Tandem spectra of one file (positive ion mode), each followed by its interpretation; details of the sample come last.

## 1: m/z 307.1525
125.0231:999 [C6H5O3+]|289.1430:764 [C17H21O4+]|307.1537:340 [C17H23O5+ precursor]|163.0750:322 [C10H11O2+]|129.0543:138 [C6H9O3+]|271.1321:86 [C17H19O3+]|290.1444:80|81.0698:80 [C6H9+]|276.9953:76|105.0697:66 [C8H9+]|145.1011:64 [C11H13+]|153.0544:62 [C8H9O3+]|107.0852:59 [C8H11+]|159.0646:57 [C7H11O4+]|144.0653:57|121.1010:56 [C9H13+]|69.0334:54 [C4H5O+]|167.0701:53 [C9H11O3+]|149.0959:50 [C10H13O+]|164.0787:49|131.0853:49 [C10H11+]|112.0752:48|141.0546:48 [C7H9O3+]|165.0536:45 [C9H9O3+]|147.1166:44 [C11H15+]|133.1011:42 [C10H13+]|163.1116:41 [C11H15O+]|111.0439:39|95.0854:38|135.0801:38|69.0699:37|127.0388:37|79.0540:36|93.0698:36|100.0391:35|113.0595:35.
-> Ion C17H23O5+, likely [M+H]+ of C17H22O5; structure open. RT 3.7 min.

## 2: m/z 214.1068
172.0964:999 [C8H14NO3+]|214.1073:238 [C10H16NO4+ precursor]|196.0964:126 [C10H14NO3+]|57.0700:94 [C4H9+]|140.0339:85 [C6H6NO3+]|85.0646:62 [C5H9O+]|86.0962:58 [C5H12N+]|173.0998:51|112.0754:39|154.0858:33|195.0649:32|128.0340:29|69.0698:28|116.0703:27|102.0183:25|129.0907:20.
-> Ion C10H16NO4+, likely [M+H]+ of C10H15NO4; structure open. RT 3.7 min.

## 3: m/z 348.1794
348.1796:999 [C19H26NO5+ precursor]|330.1691:361 [C19H24NO4+]|182.0444:186 [C8H8NO4+]|133.1009:76 [C10H13+]|72.0443:60 [C3H6NO+]|142.0497:53 [C6H8NO3+]|331.1726:51|114.0548:49 [C5H8NO2+]|107.0854:48 [C8H11+]|288.1225:44 [C16H18NO4+]|266.1018:41 [C13H16NO5+]|154.0496:38 [C7H8NO3+]|158.0445:36 [C6H8NO4+]|198.0756:35 [C9H12NO4+]|223.0836:33|217.1219:31 [C14H17O2+]|236.0914:31 [C12H14NO4+]|302.1738:30 [C18H24NO3+]|233.1167:29 [C14H17O3+]|140.0339:29 [C6H6NO3+]|312.1581:25 [C19H22NO3+]|210.0758:25 [C10H12NO4+]|304.1542:20 [C17H22NO4+]|224.0910:19 [C11H14NO4+]|105.0697:19 [C8H9+]|286.1788:18 [C18H24NO2+]|112.0391:18 [C5H6NO2+]|79.0541:18 [C6H7+]|184.0600:16 [C8H10NO4+]|210.1118:15 [C11H16NO3+]|81.0697:14|91.0541:13|147.1165:12|164.0339:11|189.1272:10|248.0908:10.
-> The ion is C19H26NO5+. RT 3.7 min.

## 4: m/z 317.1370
95.0490:999 [C6H7O+]|189.0543:639 [C11H9O3+]|205.0492:600 [C11H9O4+]|201.0907:274 [C13H13O2+]|223.0598:268 [C11H11O5+]|317.1377:212 [C18H21O5+ precursor]|67.0542:197 [C5H7+]|205.0850:138 [C12H13O3+]|107.0853:96 [C8H11+]|79.0541:92 [C6H7+]|207.0647:90 [C11H11O4+]|149.0958:90 [C10H13O+]|299.1271:67 [C18H19O4+]|133.0646:66 [C9H9O+]|197.0442:65 [C9H9O5+]|223.0939:63|161.0594:60 [C10H9O2+]|179.0335:59 [C9H7O4+]|163.0387:54 [C9H7O3+]|177.0543:48 [C10H9O3+]|173.0956:47 [C12H13O+]|190.0577:45|123.0802:44 [C8H11O+]|105.0697:43 [C8H9+]|81.0698:41 [C6H9+]|169.0128:41 [C7H5O5+]|135.0802:40|206.0526:37|153.0179:35|96.0523:35|137.0231:34|81.0333:33|93.0697:33|192.0414:33|105.0333:31|171.0285:29.
-> Ion formula probably C18H21O5+. RT 3.8 min.

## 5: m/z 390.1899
390.1905:999 [C21H28NO6+ precursor]|372.1795:436 [C21H26NO5+]|184.0601:373 [C8H10NO4+]|138.0547:353 [C7H8NO2+]|330.1328:235 [C18H20NO5+]|233.1168:215 [C14H17O3+]|217.1219:116 [C14H17O2+]|156.0652:110 [C7H10NO3+]|295.0956:90 [C18H15O4+]|149.0231:84 [C8H5O3+]|166.0496:79 [C8H8NO3+]|200.0550:76 [C8H10NO5+]|224.0549:76 [C10H10NO5+]|373.1837:70|147.1166:69 [C11H15+]|133.1010:65 [C10H13+]|138.0185:62 [C6H4NO3+]|223.0234:59 [C10H7O6+]|199.1114:53 [C14H15O+]|175.0750:52 [C11H11O2+]|120.0806:44 [C8H10N+]|105.0697:43 [C8H9+]|87.0439:42 [C4H7O2+]|265.0938:41|189.1270:38 [C13H17O+]|344.1856:35 [C20H26NO4+]|331.1349:33|182.0446:31 [C8H8NO4+]|354.1694:30 [C21H24NO4+]|226.0706:30 [C10H12NO5+]|107.0854:29 [C8H11+]|70.0650:28 [C4H8N+]|312.1228:26 [C18H18NO4+]|287.1264:25 [C17H19O4+]|245.0799:24 [C14H13O4+]|278.1018:24 [C14H16NO5+].
-> Ion C21H28NO6+, likely [M+H]+ of C21H27NO6; structure open. RT 3.8 min.

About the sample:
Species: Alternaria
Acquired on: Q Exactive
Extract: ethyl acetate
Method: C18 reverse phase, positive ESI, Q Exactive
Time: 3 weeks
Material: fungal culture extract
Project: Chemical and Genetic Fungal Diversity
Keywords: LCMS, ALTERNARIA
